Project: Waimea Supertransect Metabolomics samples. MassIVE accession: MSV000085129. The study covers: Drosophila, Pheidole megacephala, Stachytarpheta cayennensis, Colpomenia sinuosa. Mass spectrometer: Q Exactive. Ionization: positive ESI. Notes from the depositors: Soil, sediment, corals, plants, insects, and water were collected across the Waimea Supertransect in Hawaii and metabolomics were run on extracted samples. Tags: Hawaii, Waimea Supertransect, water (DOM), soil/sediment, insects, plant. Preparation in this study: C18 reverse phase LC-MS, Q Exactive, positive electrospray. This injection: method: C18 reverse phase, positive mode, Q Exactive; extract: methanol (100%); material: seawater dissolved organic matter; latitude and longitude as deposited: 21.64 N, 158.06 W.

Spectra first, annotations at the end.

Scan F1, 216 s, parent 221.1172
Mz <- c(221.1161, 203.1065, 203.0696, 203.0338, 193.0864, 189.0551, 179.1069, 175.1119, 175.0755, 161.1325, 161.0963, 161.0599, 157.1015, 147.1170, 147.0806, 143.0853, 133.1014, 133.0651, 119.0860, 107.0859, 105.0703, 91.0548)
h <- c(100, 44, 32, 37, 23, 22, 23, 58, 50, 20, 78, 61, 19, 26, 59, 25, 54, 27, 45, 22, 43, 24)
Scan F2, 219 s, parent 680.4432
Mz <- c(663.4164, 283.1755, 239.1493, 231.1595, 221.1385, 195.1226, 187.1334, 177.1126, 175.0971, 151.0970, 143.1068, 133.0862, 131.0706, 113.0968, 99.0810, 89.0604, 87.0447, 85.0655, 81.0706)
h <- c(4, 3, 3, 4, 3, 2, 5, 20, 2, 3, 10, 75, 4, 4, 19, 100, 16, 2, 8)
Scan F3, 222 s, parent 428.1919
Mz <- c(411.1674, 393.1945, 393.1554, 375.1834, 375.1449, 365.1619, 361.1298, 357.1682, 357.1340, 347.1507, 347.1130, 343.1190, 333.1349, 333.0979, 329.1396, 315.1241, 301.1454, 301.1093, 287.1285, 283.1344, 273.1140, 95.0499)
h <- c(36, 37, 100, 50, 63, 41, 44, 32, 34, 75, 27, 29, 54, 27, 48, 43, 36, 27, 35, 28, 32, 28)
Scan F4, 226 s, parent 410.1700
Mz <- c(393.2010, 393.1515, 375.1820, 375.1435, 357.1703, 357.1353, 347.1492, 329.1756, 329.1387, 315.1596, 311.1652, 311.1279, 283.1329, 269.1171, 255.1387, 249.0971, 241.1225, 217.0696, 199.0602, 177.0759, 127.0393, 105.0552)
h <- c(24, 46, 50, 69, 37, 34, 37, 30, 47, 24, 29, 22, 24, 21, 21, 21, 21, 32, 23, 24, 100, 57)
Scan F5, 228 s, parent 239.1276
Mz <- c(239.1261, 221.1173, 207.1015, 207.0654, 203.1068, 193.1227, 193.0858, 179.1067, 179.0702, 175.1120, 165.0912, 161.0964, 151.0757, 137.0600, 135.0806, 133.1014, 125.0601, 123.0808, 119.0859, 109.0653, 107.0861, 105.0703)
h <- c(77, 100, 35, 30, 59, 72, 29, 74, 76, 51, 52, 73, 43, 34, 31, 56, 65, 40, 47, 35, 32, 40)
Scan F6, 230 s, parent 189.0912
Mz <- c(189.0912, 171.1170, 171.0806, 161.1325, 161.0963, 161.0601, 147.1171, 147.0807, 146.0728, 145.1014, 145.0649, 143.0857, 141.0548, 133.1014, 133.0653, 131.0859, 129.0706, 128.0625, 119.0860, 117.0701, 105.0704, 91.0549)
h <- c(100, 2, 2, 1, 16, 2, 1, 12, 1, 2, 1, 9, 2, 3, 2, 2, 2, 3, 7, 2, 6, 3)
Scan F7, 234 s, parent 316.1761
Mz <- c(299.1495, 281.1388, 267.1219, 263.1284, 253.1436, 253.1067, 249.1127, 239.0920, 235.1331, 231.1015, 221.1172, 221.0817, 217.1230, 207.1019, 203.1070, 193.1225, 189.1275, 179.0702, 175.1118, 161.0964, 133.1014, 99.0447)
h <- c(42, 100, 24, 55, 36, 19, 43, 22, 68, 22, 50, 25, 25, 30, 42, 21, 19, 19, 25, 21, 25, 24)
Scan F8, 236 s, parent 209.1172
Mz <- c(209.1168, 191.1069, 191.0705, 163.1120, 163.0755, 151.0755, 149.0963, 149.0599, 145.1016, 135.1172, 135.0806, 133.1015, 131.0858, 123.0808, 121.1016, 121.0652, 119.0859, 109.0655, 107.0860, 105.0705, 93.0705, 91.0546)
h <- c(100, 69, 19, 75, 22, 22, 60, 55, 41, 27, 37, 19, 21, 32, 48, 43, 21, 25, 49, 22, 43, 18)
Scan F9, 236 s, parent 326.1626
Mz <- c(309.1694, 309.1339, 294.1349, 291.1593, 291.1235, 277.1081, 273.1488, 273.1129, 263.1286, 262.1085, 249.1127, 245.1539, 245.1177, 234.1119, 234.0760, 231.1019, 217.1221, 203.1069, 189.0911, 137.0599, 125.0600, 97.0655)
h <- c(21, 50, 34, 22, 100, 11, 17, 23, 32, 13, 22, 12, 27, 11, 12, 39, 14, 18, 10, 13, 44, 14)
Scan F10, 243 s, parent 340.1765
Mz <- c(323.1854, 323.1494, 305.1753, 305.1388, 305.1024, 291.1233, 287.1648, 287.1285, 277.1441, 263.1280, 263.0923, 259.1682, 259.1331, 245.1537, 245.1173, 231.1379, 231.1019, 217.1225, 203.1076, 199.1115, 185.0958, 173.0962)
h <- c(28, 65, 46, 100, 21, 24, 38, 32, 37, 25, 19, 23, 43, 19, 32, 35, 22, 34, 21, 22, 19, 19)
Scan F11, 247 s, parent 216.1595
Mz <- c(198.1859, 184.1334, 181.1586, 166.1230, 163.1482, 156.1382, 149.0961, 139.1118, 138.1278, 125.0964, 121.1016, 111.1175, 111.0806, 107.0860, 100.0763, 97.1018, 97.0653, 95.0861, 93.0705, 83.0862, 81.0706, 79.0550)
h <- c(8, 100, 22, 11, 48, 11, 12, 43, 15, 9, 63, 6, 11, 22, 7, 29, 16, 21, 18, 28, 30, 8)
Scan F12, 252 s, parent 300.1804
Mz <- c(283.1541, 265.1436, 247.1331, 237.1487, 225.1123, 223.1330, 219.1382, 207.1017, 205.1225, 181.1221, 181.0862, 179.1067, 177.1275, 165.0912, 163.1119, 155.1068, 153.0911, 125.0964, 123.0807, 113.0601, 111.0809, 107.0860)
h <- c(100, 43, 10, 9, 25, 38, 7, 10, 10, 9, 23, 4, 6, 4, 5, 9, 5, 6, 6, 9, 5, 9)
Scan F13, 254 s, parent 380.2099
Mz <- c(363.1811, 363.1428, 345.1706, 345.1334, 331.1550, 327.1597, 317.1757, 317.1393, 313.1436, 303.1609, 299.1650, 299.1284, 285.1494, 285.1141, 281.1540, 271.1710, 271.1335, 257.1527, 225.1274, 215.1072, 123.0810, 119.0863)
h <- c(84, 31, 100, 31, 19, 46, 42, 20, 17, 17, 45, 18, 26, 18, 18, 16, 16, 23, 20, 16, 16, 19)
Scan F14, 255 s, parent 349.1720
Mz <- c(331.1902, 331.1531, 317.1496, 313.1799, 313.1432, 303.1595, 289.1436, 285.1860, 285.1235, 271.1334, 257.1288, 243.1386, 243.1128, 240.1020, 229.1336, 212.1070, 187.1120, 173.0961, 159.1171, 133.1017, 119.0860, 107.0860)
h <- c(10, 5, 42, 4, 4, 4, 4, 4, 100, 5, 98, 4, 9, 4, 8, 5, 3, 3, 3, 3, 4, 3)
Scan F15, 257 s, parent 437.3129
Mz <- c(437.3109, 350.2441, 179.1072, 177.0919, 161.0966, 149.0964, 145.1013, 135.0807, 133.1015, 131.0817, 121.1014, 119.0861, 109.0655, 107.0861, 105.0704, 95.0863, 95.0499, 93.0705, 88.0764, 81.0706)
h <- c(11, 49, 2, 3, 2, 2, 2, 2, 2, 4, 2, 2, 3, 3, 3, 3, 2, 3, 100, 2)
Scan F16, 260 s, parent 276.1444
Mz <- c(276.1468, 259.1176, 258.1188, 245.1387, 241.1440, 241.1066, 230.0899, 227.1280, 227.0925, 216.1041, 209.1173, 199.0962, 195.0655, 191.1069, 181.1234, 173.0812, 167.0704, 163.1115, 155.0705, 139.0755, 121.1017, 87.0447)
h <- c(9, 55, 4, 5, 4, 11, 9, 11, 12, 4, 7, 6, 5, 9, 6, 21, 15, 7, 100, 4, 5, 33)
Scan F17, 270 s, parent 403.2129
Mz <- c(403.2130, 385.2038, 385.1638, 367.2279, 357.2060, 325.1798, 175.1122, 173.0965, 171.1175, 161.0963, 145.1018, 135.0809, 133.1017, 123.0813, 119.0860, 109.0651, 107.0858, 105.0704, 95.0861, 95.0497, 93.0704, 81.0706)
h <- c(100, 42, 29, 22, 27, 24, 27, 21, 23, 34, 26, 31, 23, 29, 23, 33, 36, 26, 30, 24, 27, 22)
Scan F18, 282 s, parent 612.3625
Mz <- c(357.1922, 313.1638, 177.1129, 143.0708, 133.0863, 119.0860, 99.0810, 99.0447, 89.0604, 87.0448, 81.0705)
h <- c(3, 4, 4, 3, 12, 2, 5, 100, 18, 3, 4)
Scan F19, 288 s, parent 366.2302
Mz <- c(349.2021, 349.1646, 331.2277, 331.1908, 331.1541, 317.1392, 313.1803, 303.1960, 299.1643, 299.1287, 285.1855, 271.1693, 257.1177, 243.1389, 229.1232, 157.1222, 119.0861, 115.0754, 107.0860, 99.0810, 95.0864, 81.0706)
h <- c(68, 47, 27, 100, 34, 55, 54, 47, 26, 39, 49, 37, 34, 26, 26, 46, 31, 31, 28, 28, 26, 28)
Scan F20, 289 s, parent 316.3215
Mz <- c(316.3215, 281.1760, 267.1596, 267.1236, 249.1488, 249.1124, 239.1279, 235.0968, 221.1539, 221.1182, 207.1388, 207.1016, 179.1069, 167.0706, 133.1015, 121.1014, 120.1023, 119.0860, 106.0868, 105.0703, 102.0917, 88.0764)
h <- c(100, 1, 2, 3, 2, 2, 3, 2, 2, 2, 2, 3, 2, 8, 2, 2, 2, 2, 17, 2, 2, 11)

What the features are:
F1 (221.1172): Not annotated.
F2 (680.4432): Ion C30H66NO15+, likely [M+NH4]+ of C30H62O15; structure open. Likely class: Organooxygen compounds.
Possible structures for C30H62O15 [M+NH4]+ (probability): CCC(COCCOCCOCCOCCO)(COCCOCCOCCOCCO)COCCOCCOCCOCCO (in silico): 0.10; OCCOCCOCCOCCOCCOCCOCCCCOCCOCCOCCOCCOCCOCCOCCO: 0.04; not listed: 0.86
Fragment ions: 81.0706 C6H9+; 87.0447 C4H7O2+; 89.0604 C4H9O2+; 99.0810 C6H11O+; 131.0706 C6H11O3+; 133.0862 C6H13O3+; 143.1068 C8H15O2+; 177.1126 C8H17O4+; 187.1334 C10H19O3+; 663.4164 C30H63O15+ (loss of NH3)
F3 (428.1919): Ion C20H30NO9+, likely [M+NH4]+ of C20H26O9; structure open.
Fragment ions: 95.0499 C6H7O+; 283.1344 C18H19O3+; 287.1285 C17H19O4+; 301.1093 C17H17O5+; 301.1454 C18H21O4+; 315.1241 C18H19O5+; 329.1396 C19H21O5+ (loss of CH9NO4); 333.0979 C17H17O7+ (loss of C3H13NO2); 333.1349 C18H21O6+ (loss of C2H9NO3); 343.1190 C19H19O6+ (loss of CH11NO3); 347.1130 C18H19O7+ (loss of C2H11NO2); 347.1507 C19H23O6+ (loss of CH7NO3); 357.1340 C20H21O6+ (loss of H9NO3); 361.1298 C19H21O7+ (loss of CH9NO2); 365.1619 C19H25O7+ (loss of CH5NO2); 375.1449 C20H23O7+ (loss of 2 H2O + NH3); 393.1554 C20H25O8+ (loss of H2O + NH3); 411.1674 C20H27O9+ (loss of NH3)
F4 (410.1700): Unassigned.
F5 (239.1276): No confident match or formula.
F6 (189.0912): The ion is C12H13O2+.
Fragment ions: 91.0549 C7H7+ (loss of C5H6O2); 105.0704 C8H9+ (loss of C4H4O2); 117.0701 C9H9+ (loss of C3H4O2); 119.0860 C9H11+ (loss of C3H2O2); 128.0625 C10H8+•; 129.0706 C10H9+ (loss of C2H4O2); 131.0859 C10H11+ (loss of C2H2O2); 133.0653 C9H9O+ (loss of C3H4O); 133.1014 C10H13+ (loss of C2O2); 143.0857 C11H11+ (loss of CH2O2); 145.0649 C10H9O+ (loss of C2H4O); 145.1014 C11H13+ (loss of CO2); 147.0807 C10H11O+ (loss of C2H2O); 161.0601 C10H9O2+ (loss of C2H4); 161.0963 C11H13O+ (loss of CO); 171.0806 C12H11O+ (loss of H2O); 189.0912 C12H13O2+ (precursor)
F7 (316.1761): Ion C15H26NO6+, likely [M+NH4]+ of C15H22O6; structure open. Estimated probability 0.99.
Fragment ions: 99.0447 C5H7O2+; 133.1014 C10H13+; 161.0964 C11H13O+; 175.1118 C12H15O+; 189.1275 C13H17O+; 193.1225 C12H17O2+; 203.1070 C13H15O2+; 207.1019 C12H15O3+; 217.1230 C14H17O2+ (loss of CH9NO4); 221.0817 C12H13O4+ (loss of C3H13NO2); 221.1172 C13H17O3+ (loss of C2H9NO3); 231.1015 C14H15O3+ (loss of CH11NO3); 235.1331 C14H19O3+ (loss of CH7NO3); 239.0920 C12H15O5+ (loss of C3H11NO); 249.1127 C14H17O4+ (loss of CH9NO2); 253.1067 C13H17O5+ (loss of C2H9NO); 253.1436 C14H21O4+ (loss of CH5NO2); 263.1284 C15H19O4+ (loss of 2 H2O + NH3); 267.1219 C14H19O5+ (loss of CH7NO); 281.1388 C15H21O5+ (loss of H2O + NH3); 299.1495 C15H23O6+ (loss of NH3)
F8 (209.1172): The ion is C12H17O3+. Estimated probability 1.00.
Fragment ions: 91.0546 C7H7+; 93.0705 C7H9+; 105.0705 C8H9+; 107.0860 C8H11+; 109.0655 C7H9O+; 119.0859 C9H11+ (loss of C3H6O3); 121.0652 C8H9O+ (loss of C4H8O2); 121.1016 C9H13+ (loss of C3H4O3); 123.0808 C8H11O+ (loss of C4H6O2); 131.0858 C10H11+ (loss of C2H6O3); 133.1015 C10H13+ (loss of C2H4O3); 135.0806 C9H11O+ (loss of C3H6O2); 135.1172 C10H15+ (loss of C2H2O3); 145.1016 C11H13+ (loss of CH2O2 + H2O); 149.0599 C9H9O2+ (loss of C3H8O); 149.0963 C10H13O+ (loss of C2H4O2); 151.0755 C9H11O2+ (loss of C3H6O); 163.0755 C10H11O2+ (loss of C2H6O); 163.1120 C11H15O+ (loss of CH2O2); 191.1069 C12H15O2+ (loss of H2O); 209.1168 C12H17O3+ (precursor)
F9 (326.1626): The ion is C16H24NO6+. Estimated probability 1.00.
Fragment ions: 97.0655 C6H9O+; 125.0600 C7H9O2+; 137.0599 C8H9O2+; 189.0911 C12H13O2+; 203.1069 C13H15O2+; 217.1221 C14H17O2+; 231.1019 C14H15O3+ (loss of C2H9NO3); 234.1119 C13H16NO3+ (loss of C3H8O3); 245.1177 C15H17O3+ (loss of CH7NO3); 249.1127 C14H17O4+ (loss of C2H7NO2); 262.1085 C14H16NO4+ (loss of C2H8O2); 263.1286 C15H19O4+ (loss of CH5NO2); 273.1129 C16H17O4+ (loss of 2 H2O + NH3); 277.1081 C15H17O5+ (loss of CH7NO); 291.1235 C16H19O5+ (loss of H2O + NH3); 294.1349 C15H20NO5+ (loss of CH4O); 309.1339 C16H21O6+ (loss of NH3)
F10 (340.1765): Ion C17H26NO6+, likely [M+NH4]+ of C17H22O6; structure open. Estimated probability 0.95.
Fragment ions: 173.0962 C12H13O+; 185.0958 C13H13O+; 199.1115 C14H15O+; 203.1076 C13H15O2+; 217.1225 C14H17O2+; 231.1019 C14H15O3+; 231.1379 C15H19O2+; 245.1173 C15H17O3+ (loss of C2H9NO3); 245.1537 C16H21O2+ (loss of CH5NO4); 259.1331 C16H19O3+ (loss of CH7NO3); 263.0923 C14H15O5+ (loss of C3H11NO); 263.1280 C15H19O4+ (loss of C2H7NO2); 277.1441 C16H21O4+ (loss of CH5NO2); 287.1285 C17H19O4+ (loss of 2 H2O + NH3); 291.1233 C16H19O5+ (loss of CH7NO); 305.1388 C17H21O5+ (loss of H2O + NH3); 323.1494 C17H23O6+ (loss of NH3)
F11 (216.1595): Ion C11H22NO3+, likely [M+H]+ of C11H21NO3; structure open.
Fragment ions: 79.0550 C6H7+; 81.0706 C6H9+; 83.0862 C6H11+; 93.0705 C7H9+; 95.0861 C7H11+; 97.0653 C6H9O+; 97.1018 C7H13+; 100.0763 C5H10NO+; 107.0860 C8H11+; 111.0806 C7H11O+; 111.1175 C8H15+; 121.1016 C9H13+ (loss of C2H9NO3); 125.0964 C8H13O+ (loss of C3H9NO2); 138.1278 C9H16N+ (loss of C2H6O3); 139.1118 C9H15O+ (loss of C2H7NO2); 149.0961 C10H13O+ (loss of CH9NO2); 156.1382 C9H18NO+ (loss of C2H4O2); 166.1230 C10H16NO+ (loss of CH6O2); 184.1334 C10H18NO2+ (loss of CH4O)
F12 (300.1804): Ion C15H26NO5+, likely [M+NH4]+ of C15H22O5; structure open. Estimated probability 0.99.
Fragment ions: 107.0860 C8H11+; 111.0809 C7H11O+; 113.0601 C6H9O2+; 123.0807 C8H11O+; 125.0964 C8H13O+; 153.0911 C9H13O2+; 155.1068 C9H15O2+; 163.1119 C11H15O+; 165.0912 C10H13O2+; 177.1275 C12H17O+; 181.0862 C10H13O3+; 181.1221 C11H17O2+; 205.1225 C13H17O2+ (loss of C2H9NO3); 207.1017 C12H15O3+ (loss of C3H11NO2); 219.1382 C14H19O2+ (loss of CH7NO3); 223.1330 C13H19O3+ (loss of C2H7NO2); 225.1123 C12H17O4+ (loss of C3H9NO); 237.1487 C14H21O3+ (loss of CH5NO2); 247.1331 C15H19O3+ (loss of 2 H2O + NH3); 265.1436 C15H21O4+ (loss of H2O + NH3); 283.1541 C15H23O5+ (loss of NH3)
F13 (380.2099): Ion C20H30NO6+, likely [M+NH4]+ of C20H26O6; structure open. Estimated probability 0.95.
Fragment ions: 119.0863 C9H11+; 123.0810 C8H11O+; 215.1072 C14H15O2+; 271.1335 C17H19O3+; 271.1710 C18H23O2+; 281.1540 C19H21O2+ (loss of CH9NO4); 285.1141 C17H17O4+ (loss of C3H13NO2); 285.1494 C18H21O3+ (loss of C2H9NO3); 299.1284 C18H19O4+ (loss of C2H11NO2); 299.1650 C19H23O3+ (loss of CH7NO3); 303.1609 C18H23O4+ (loss of C2H7NO2); 313.1436 C19H21O4+ (loss of CH9NO2); 317.1393 C18H21O5+ (loss of C2H9NO); 317.1757 C19H25O4+ (loss of CH5NO2); 327.1597 C20H23O4+ (loss of 2 H2O + NH3); 331.1550 C19H23O5+ (loss of CH7NO); 345.1706 C20H25O5+ (loss of H2O + NH3); 363.1811 C20H27O6+ (loss of NH3)
F14 (349.1720): No annotation.
F15 (437.3129): Ion C23H41N4O4+, likely [M+H]+ of C23H40N4O4; structure open. Likely class: Oxazinanes. Estimated probability 0.94.
Possible structures for C23H40N4O4 [M+H]+ (probability): O=C(NC1CCC(CC2CCC(NC(=O)N3CCOCC3)CC2)CC1)N1CCOCC1 (in silico): 0.22; not listed: 0.78
Fragment ions: 88.0764 C4H10NO+; 350.2441 C19H32N3O3+ (loss of C4H9NO); 437.3109 C23H41N4O4+ (precursor)
F16 (276.1444): Ion C12H22NO6+, likely [M+NH4]+ of C12H18O6; structure open.
Possible structures for C12H18O6 [M+NH4]+ (probability): 4,8,12-trimethyl-1,5,9-trioxacyclododecane-2,6,10-trione, CC1CC(=O)OC(C)CC(=O)OC(C)CC(=O)O1: 0.48; 3,8,12-trimethyl-1,5,9-trioxacyclododecane-2,6,10-trione, CC1CC(=O)OCC(C)C(=O)OC(C)CC(=O)O1: 0.06; 3-(3-but-3-enoyloxybutanoyloxy)butanoic acid, C=CCC(=O)OC(C)CC(=O)OC(C)CC(=O)O: 0.03; not listed: 0.43
Fragment ions: 87.0447 C4H7O2+; 121.1017 C9H13+; 155.0705 C8H11O3+; 163.1115 C11H15O+; 167.0704 C9H11O3+; 173.0812 C8H13O4+; 181.1234 C11H17O2+ (loss of CH5NO4); 195.0655 C10H11O4+ (loss of C2H11NO2); 199.0962 C10H15O4+ (loss of C2H7NO2); 227.0925 C11H15O5+ (loss of CH7NO); 241.1066 C12H17O5+ (loss of H2O + NH3); 259.1176 C12H19O6+ (loss of NH3); 276.1468 C12H22NO6+ (precursor)
F17 (403.2129): The ion is C23H31O6+. Estimated probability 0.97.
Fragment ions: 81.0706 C6H9+; 93.0704 C7H9+; 95.0497 C6H7O+; 95.0861 C7H11+; 105.0704 C8H9+; 107.0858 C8H11+; 109.0651 C7H9O+; 119.0860 C9H11+; 123.0813 C8H11O+; 133.1017 C10H13+; 135.0809 C9H11O+; 145.1018 C11H13+; 161.0963 C11H13O+; 171.1175 C13H15+; 173.0965 C12H13O+; 175.1122 C12H15O+; 325.1798 C21H25O3+ (loss of C2H6O3); 357.2060 C22H29O4+ (loss of CH2O2); 385.2038 C23H29O5+ (loss of H2O); 403.2130 C23H31O6+ (precursor)
F18 (612.3625): Ion C28H54NO13+, likely [M+NH4]+ of C28H50O13; structure open. Likely class: Carboxylic acids and derivatives. Estimated probability 0.99.
Fragment ions: 81.0705 C6H9+; 89.0604 C4H9O2+; 99.0447 C5H7O2+; 99.0810 C6H11O+; 133.0863 C6H13O3+; 177.1129 C8H17O4+; 313.1638 C16H25O6+
F19 (366.2302): Ion C20H32NO5+, likely [M+NH4]+ of C20H28O5; structure open. Estimated probability 0.93.
Fragment ions: 81.0706 C6H9+; 95.0864 C7H11+; 99.0810 C6H11O+; 107.0860 C8H11+; 115.0754 C6H11O2+; 119.0861 C9H11+; 157.1222 C9H17O2+; 271.1693 C18H23O2+ (loss of C2H9NO3); 285.1855 C19H25O2+ (loss of CH7NO3); 299.1643 C19H23O3+ (loss of CH9NO2); 303.1960 C19H27O3+ (loss of CH5NO2); 313.1803 C20H25O3+ (loss of 2 H2O + NH3); 331.1908 C20H27O4+ (loss of H2O + NH3); 349.2021 C20H29O5+ (loss of NH3)
F20 (316.3215): The ion is C19H42NO2+. Estimated probability 0.96.
Fragment ions: 121.1014 C9H13+; 316.3215 C19H42NO2+ (precursor)
